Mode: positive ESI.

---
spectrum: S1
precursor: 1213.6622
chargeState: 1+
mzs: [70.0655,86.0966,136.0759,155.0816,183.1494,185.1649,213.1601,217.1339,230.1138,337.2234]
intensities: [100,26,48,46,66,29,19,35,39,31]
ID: Ion C61H89N12O14+, likely [M+H]+ of C61H88N12O14; structure open. Estimated probability 0.98. Retention 6.9 min.
Candidates for C61H88N12O14 [M+H]+, with the chance of each: CCC(C)C(NC(=O)C1CCCN1C(=O)CNC(=O)C1CCCN1C(=O)C(Cc1ccccc1)NC(=O)C1CCCN1C(=O)C(Cc1ccc(O)cc1)NC(=O)C(NC(=O)C(N)CC(C)C)C(C)C)C(=O)N1CCCC1C(=O)NC(CC(N)=O)C(=O)O, p=0.49; not listed, p=0.51
Peaks: 70.0655 = C4H8N+; 86.0966 = C5H12N+; 136.0759 = C8H10NO+; 155.0816 = C7H11N2O2+; 183.1494 = C10H19N2O+; 185.1649 = C10H21N2O+; 213.1601 = C11H21N2O2+; 217.1339 = C13H17N2O+; 230.1138 = C9H16N3O4+

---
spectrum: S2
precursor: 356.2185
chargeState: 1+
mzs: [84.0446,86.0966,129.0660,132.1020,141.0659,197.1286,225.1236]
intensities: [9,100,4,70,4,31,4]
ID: The ion is C17H30N3O5+. Estimated probability 1.00. Retention 7.0 min.
Peaks: 84.0446 = C4H6NO+; 86.0966 = C5H12N+; 132.1020 = C6H14NO2+; 197.1286 = C10H17N2O2+ (C7H13NO3 lost); 225.1236 = C11H17N2O3+ (C6H13NO2 lost)

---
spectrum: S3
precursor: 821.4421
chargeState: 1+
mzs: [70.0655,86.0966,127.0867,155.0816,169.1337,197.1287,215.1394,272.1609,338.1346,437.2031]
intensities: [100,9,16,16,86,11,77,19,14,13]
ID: Ion C38H61N8O12+, likely [M+H]+ of C38H60N8O12; structure open. Class: Polypeptides. Estimated probability 0.97. Retention 7.0 min.
Candidates for C38H60N8O12 [M+H]+, with the chance of each: CC(C)CC(NC(=O)C(NC(=O)C1CCCN1C(=O)C(CCC(=O)O)NC(=O)C1CCC(=O)N1)C(C)C)C(=O)NCC(=O)N1CCCC1C(=O)NC(C(=O)O)C(C)C (in silico), p=0.19; not listed, p=0.81
Peaks: 70.0655 = C4H8N+; 86.0966 = C5H12N+; 127.0867 = C6H11N2O+; 155.0816 = C7H11N2O2+; 169.1337 = C9H17N2O+; 197.1287 = C10H17N2O2+; 215.1394 = C10H19N2O3+; 272.1609 = C12H22N3O4+; 338.1346 = C15H20N3O6+

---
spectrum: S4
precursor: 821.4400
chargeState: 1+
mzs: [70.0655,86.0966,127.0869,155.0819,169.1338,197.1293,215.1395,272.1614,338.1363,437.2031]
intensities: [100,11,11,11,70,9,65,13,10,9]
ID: Ion C38H61N8O12+, likely [M+H]+ of C38H60N8O12; structure open. Class: Polypeptides. Estimated probability 0.97. Retention 7.0 min.
Candidates for C38H60N8O12 [M+H]+, with the chance of each: CC(C)CC(NC(=O)C(NC(=O)C1CCCN1C(=O)C(CCC(=O)O)NC(=O)C1CCC(=O)N1)C(C)C)C(=O)NCC(=O)N1CCCC1C(=O)NC(C(=O)O)C(C)C (in silico), p=0.19; not listed, p=0.81
Peaks: 70.0655 = C4H8N+; 86.0966 = C5H12N+; 127.0869 = C6H11N2O+; 155.0819 = C7H11N2O2+; 169.1338 = C9H17N2O+; 197.1293 = C10H17N2O2+; 215.1395 = C10H19N2O3+

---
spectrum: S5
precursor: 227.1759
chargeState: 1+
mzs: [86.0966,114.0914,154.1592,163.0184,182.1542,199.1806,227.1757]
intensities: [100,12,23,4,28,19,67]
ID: The ion is C12H23N2O2+. Class: Carboxylic acids and derivatives. Estimated probability 1.00. Retention 7.2 min.
Peaks: 86.0966 = C5H12N+ (C7H11NO2 lost); 114.0914 = C6H12NO+ (C6H11NO lost); 154.1592 = C10H20N+ (C2H3NO2 lost); 182.1542 = C11H20NO+ (CH3NO lost); 199.1806 = C11H23N2O+ (CO lost); 227.1757 = C12H23N2O2+ (precursor)

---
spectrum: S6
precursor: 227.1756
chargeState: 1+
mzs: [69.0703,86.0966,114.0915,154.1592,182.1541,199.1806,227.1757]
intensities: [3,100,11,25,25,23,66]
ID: The ion is C12H23N2O2+. Class: Carboxylic acids and derivatives. Estimated probability 1.00. Retention 7.3 min.
Peaks: 86.0966 = C5H12N+ (C7H11NO2 lost); 114.0915 = C6H12NO+ (C6H11NO lost); 154.1592 = C10H20N+ (C2H3NO2 lost); 182.1541 = C11H20NO+ (CH3NO lost); 199.1806 = C11H23N2O+ (CO lost); 227.1757 = C12H23N2O2+ (precursor)

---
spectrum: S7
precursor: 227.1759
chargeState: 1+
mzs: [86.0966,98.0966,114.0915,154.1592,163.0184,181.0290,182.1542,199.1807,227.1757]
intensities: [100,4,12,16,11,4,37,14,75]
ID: The ion is C12H23N2O2+. Class: Carboxylic acids and derivatives. Estimated probability 1.00. Retention 7.5 min.
Peaks: 86.0966 = C5H12N+ (C7H11NO2 lost); 114.0915 = C6H12NO+ (C6H11NO lost); 154.1592 = C10H20N+ (C2H3NO2 lost); 182.1542 = C11H20NO+ (CH3NO lost); 199.1807 = C11H23N2O+ (CO lost); 227.1757 = C12H23N2O2+ (precursor)

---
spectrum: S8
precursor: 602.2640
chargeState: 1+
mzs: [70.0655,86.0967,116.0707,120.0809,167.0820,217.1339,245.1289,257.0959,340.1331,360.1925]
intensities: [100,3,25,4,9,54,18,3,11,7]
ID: Ion C29H40N5O7S+, likely [M+H]+ of C29H39N5O7S; structure open. Class: Polypeptides. Estimated probability 0.99. Retention 7.6 min.
Candidates for C29H39N5O7S [M+H]+, with the chance of each: CSCCC(NC(=O)C1CCC(=O)N1)C(=O)N1CCCC1C(=O)NC(Cc1ccccc1)C(=O)N1CCCC1C(=O)O (in silico), p=0.21; not listed, p=0.79
Peaks: 70.0655 = C4H8N+; 116.0707 = C5H10NO2+; 167.0820 = C8H11N2O2+; 217.1339 = C13H17N2O+; 245.1289 = C14H17N2O2+; 340.1331 = C15H22N3O4S+

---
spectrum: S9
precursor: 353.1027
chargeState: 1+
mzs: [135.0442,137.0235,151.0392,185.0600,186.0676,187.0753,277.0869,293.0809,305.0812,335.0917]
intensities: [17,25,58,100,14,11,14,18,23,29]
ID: Level 3: related to the [M+H-H2O]+ ion of Sesamin, c1cc2c(cc1C1OCC3C(c4ccc5c(c4)OCO5)OCC13)OCO2, with +O (+15.9949 Da). That gives C20H17O6+. The link is tentative. Retention 7.6 min.
Peaks: 135.0442 = C8H7O2+; 151.0392 = C8H7O3+; 185.0600 = C12H9O2+ (C8H8O4 lost); 187.0753 = C12H11O2+ (C8H6O4 lost); 277.0869 = C18H13O3+ (C2H4O3 lost); 293.0809 = C18H13O4+ (C2H4O2 lost); 305.0812 = C19H13O4+ (CH4O2 lost); 335.0917 = C20H15O5+ (H2O lost)

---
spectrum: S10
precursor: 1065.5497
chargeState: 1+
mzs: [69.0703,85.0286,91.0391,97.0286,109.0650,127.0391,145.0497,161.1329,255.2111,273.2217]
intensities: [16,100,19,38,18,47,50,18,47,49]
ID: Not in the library, but it fragments like Shatavarin I (CC(CCC1(O)OC2CC3C4CCC5CC(OC6OC(CO)C(OC7OC(C)C(O)C(O)C7O)C(O)C6OC6OC(CO)C(O)C(O)C6O)CCC5(C)C4CCC3(C)C2C1C)COC1OC(CO)C(O)C(O)C1O) offset by -2.0157 = -H2. Ion C51H85O23+, neutral C51H84O23. The link is tentative. Retention 7.6 min.
Peaks: 85.0286 = C4H5O2+; 91.0391 = C3H7O3+; 97.0286 = C5H5O2+; 109.0650 = C7H9O+; 127.0391 = C6H7O3+; 145.0497 = C6H9O4+; 161.1329 = C12H17+; 255.2111 = C19H27+; 273.2217 = C19H29O+

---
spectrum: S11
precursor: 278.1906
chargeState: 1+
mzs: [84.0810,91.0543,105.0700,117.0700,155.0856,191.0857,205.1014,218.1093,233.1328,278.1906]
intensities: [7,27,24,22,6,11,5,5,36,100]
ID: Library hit: Amitriptyline; C20H23N; [M+H]+; CN(C)CCC=C1c2ccccc2CCc2ccccc21. (Benzenoids > Dibenzocycloheptenes). Retention 7.7 min.
Peaks: 84.0810 = C5H10N+ (C15H14 lost); 91.0543 = C7H7+ benzyl/tropylium; 105.0700 = C8H9+ (C12H15N lost); 117.0700 = C9H9+ (C11H15N lost); 155.0856 = C12H11+ (C8H13N lost); 191.0857 = C15H11+ (C5H13N lost); 205.1014 = C16H13+ (C4H11N lost); 218.1093 = C17H14+•; 233.1328 = C18H17+ (C2H7N lost); 278.1906 = C20H24N+ (precursor)

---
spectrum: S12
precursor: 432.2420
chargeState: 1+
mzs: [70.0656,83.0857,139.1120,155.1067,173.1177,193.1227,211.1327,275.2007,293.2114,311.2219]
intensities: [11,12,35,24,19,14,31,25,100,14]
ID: Best ion formula, uncertain: C21H38NO6S+. Estimated probability 0.50. Retention 7.8 min.
Peaks: 70.0656 = C4H8N+; 83.0857 = C6H11+; 139.1120 = C9H15O+; 155.1067 = C9H15O2+; 173.1177 = C9H17O3+; 193.1227 = C12H17O2+; 211.1327 = C12H19O3+; 275.2007 = C18H27O2+ (C3H11NO4S lost); 293.2114 = C18H29O3+ (C3H9NO3S lost); 311.2219 = C18H31O4+ (C3H7NO2S lost)

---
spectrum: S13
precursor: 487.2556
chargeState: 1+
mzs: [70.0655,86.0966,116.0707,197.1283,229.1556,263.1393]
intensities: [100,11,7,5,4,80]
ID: The ion is C25H35N4O6+. Estimated probability 0.98. Retention 7.9 min.
Peaks: 70.0655 = C4H8N+; 86.0966 = C5H12N+; 116.0707 = C5H10NO2+; 197.1283 = C10H17N2O2+; 229.1556 = C11H21N2O3+; 263.1393 = C14H19N2O3+

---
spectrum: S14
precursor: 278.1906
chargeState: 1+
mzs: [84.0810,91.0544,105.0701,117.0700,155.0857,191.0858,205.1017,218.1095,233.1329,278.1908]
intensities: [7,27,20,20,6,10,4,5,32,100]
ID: [M+H]+ of Amitriptyline (C20H23N); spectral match. CN(C)CCC=C1c2ccccc2CCc2ccccc21 No standard was run, so an isomer is possible. (Benzenoids / Dibenzocycloheptenes). Retention 7.9 min.
Peaks: 84.0810 = C5H10N+ (C15H14 lost); 91.0544 = C7H7+ benzyl/tropylium; 105.0701 = C8H9+ (C12H15N lost); 117.0700 = C9H9+ (C11H15N lost); 155.0857 = C12H11+ (C8H13N lost); 191.0858 = C15H11+ (C5H13N lost); 205.1017 = C16H13+ (C4H11N lost); 218.1095 = C17H14+•; 233.1329 = C18H17+ (C2H7N lost); 278.1908 = C20H24N+ (precursor)

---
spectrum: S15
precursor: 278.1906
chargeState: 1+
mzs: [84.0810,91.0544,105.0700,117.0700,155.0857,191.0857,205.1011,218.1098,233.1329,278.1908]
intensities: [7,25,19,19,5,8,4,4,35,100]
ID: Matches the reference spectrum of Amitriptyline. Formula C20H23N, ion [M+H]+, structure c1ccc2c(c1)CCc1ccccc1C2=CCCN(C)C. Stereochemistry is not determined. Belongs to Dibenzocycloheptenes. Retention 8.0 min.
Peaks: 84.0810 = C5H10N+ (C15H14 lost); 91.0544 = C7H7+ benzyl/tropylium; 105.0700 = C8H9+ (C12H15N lost); 117.0700 = C9H9+ (C11H15N lost); 155.0857 = C12H11+ (C8H13N lost); 191.0857 = C15H11+ (C5H13N lost); 205.1011 = C16H13+ (C4H11N lost); 218.1098 = C17H14+•; 233.1329 = C18H17+ (C2H7N lost); 278.1908 = C20H24N+ (precursor)

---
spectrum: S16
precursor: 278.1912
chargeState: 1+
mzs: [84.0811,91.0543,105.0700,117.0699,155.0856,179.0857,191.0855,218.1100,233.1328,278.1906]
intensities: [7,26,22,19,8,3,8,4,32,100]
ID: Amitriptyline, C20H23N, [M+H]+, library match (level 2). SMILES CN(C)CCC=C1c2ccccc2CCc2ccccc21. Belongs to Dibenzocycloheptenes. Retention 8.1 min.
Peaks: 84.0811 = C5H10N+ (C15H14 lost); 91.0543 = C7H7+ benzyl/tropylium; 105.0700 = C8H9+ (C12H15N lost); 117.0699 = C9H9+ (C11H15N lost); 155.0856 = C12H11+ (C8H13N lost); 179.0857 = C14H11+ (C6H13N lost); 191.0855 = C15H11+ (C5H13N lost); 218.1100 = C17H14+•; 233.1328 = C18H17+ (C2H7N lost); 278.1906 = C20H24N+ (precursor)

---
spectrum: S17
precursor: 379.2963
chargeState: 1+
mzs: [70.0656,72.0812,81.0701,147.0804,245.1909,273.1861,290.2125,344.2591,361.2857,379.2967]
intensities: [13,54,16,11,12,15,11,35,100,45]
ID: Ion C22H39N2O3+, likely [M+H]+ of C22H38N2O3; structure open. Estimated probability 0.89. Retention 8.2 min.
Peaks: 70.0656 = C4H8N+; 72.0812 = C4H10N+; 81.0701 = C6H9+; 147.0804 = C10H11O+; 245.1909 = C17H25O+ (C5H14N2O2 lost); 290.2125 = C18H28NO2+ (C4H11NO lost); 344.2591 = C22H34NO2+ (H2O + NH3 lost); 361.2857 = C22H37N2O2+ (H2O lost); 379.2967 = C22H39N2O3+ (precursor)

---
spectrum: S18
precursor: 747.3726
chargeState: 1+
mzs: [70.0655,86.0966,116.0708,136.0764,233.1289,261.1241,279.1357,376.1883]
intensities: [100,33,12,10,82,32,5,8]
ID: The ion is C39H51N6O9+. Class: Polypeptides. Estimated probability 0.98. Retention 8.2 min.
Peaks: 70.0655 = C4H8N+; 86.0966 = C5H12N+; 116.0708 = C5H10NO2+; 136.0764 = C8H10NO+; 233.1289 = C13H17N2O2+; 261.1241 = C14H17N2O3+; 279.1357 = C15H15N6+

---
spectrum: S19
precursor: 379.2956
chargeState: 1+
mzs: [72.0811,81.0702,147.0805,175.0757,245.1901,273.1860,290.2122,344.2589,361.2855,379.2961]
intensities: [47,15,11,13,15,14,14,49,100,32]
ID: Ion C22H39N2O3+, likely [M+H]+ of C22H38N2O3; structure open. Estimated probability 0.89. Retention 8.3 min.
Peaks: 72.0811 = C4H10N+; 81.0702 = C6H9+; 147.0805 = C10H11O+; 175.0757 = C11H11O2+; 245.1901 = C17H25O+ (C5H14N2O2 lost); 290.2122 = C18H28NO2+ (C4H11NO lost); 344.2589 = C22H34NO2+ (H2O + NH3 lost); 361.2855 = C22H37N2O2+ (H2O lost); 379.2961 = C22H39N2O3+ (precursor)

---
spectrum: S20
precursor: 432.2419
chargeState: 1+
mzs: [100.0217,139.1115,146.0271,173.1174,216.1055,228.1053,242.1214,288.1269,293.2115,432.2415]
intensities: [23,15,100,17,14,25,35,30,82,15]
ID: Best ion formula, uncertain: C21H38NO6S+. This ion alone may not settle the call. Estimated probability 0.87. Retention 8.6 min.
Peaks: 100.0217 = C4H6NS+; 139.1115 = C9H15O+; 146.0271 = C5H8NO2S+; 173.1174 = C9H17O3+; 216.1055 = C10H18NO2S+; 228.1053 = C11H18NO2S+; 242.1214 = C12H20NO2S+ (C9H18O4 lost); 288.1269 = C13H22NO4S+ (C8H16O2 lost); 293.2115 = C18H29O3+ (C3H9NO3S lost); 432.2415 = C21H38NO6S+ (precursor)

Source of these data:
Species: Bacteroides thetaiotaomicron
Instrument: Q Exactive
Study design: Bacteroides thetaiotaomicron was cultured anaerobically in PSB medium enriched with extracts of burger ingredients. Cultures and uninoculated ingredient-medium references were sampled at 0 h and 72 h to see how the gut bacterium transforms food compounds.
Treatment: Burger extract
Time: 72 h
Strain: VPI-5482
Extract: C18 SPE, methanol-water (1:1)
Medium: PSB
Method: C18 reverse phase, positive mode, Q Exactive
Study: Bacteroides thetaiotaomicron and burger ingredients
